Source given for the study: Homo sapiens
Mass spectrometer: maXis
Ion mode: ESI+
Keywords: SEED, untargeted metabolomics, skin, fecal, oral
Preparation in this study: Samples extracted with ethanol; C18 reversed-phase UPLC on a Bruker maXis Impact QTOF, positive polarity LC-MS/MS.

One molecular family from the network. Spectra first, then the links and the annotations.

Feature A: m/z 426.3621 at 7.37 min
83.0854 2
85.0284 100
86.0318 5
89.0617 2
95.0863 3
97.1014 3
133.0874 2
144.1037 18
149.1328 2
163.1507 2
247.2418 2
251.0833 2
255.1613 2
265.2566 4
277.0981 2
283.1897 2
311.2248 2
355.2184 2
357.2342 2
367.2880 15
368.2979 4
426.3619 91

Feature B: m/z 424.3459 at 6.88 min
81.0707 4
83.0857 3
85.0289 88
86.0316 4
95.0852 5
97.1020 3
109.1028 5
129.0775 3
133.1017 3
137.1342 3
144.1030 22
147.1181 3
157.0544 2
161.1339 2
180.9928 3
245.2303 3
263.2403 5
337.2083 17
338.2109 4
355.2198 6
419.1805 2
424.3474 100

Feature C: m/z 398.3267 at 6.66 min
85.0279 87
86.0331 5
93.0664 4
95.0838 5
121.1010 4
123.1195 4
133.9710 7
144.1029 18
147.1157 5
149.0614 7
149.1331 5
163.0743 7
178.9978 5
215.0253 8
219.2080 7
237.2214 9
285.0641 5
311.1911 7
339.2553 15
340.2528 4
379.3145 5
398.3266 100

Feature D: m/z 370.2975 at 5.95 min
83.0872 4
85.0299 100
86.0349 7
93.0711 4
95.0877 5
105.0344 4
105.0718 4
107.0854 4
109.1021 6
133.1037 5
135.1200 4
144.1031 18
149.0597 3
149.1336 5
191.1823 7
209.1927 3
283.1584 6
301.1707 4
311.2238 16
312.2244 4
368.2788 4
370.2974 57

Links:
C vs D: delta m/z 28.0291, +C2H4
A vs D: delta m/z 56.0645, +C4H8
B vs D: delta m/z 54.0484, +C4H6

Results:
D: Fragment formulas: 311.2238 C18H31O4+, 144.1031 C7H14NO2+. Fragments are those of a acylcarnitine. Mass fits CAR 14:1, C21H39NO4, as [M+H]+. The chain is known only by its carbons and double bonds.
C: Fragments: 144.1029 C7H14NO2+, 85.0279 C4H5O2+. Fragments are those of a acylcarnitine. Mass fits CAR 16:1, C23H43NO4, as [M+H]+.
A: Assigned ions: 367.2880 C22H39O4+, 144.1037 C7H14NO2+, 85.0284 C4H5O2+. Fragments are those of a acylcarnitine. Mass fits CAR 18:1, C25H47NO4, as [M+H]+. The chain is known only by its carbons and double bonds.
B: Fragments are those of a acylcarnitine. Mass fits CAR 18:2, C25H45NO4, as [M+H]+. The chain is known only by its carbons and double bonds.
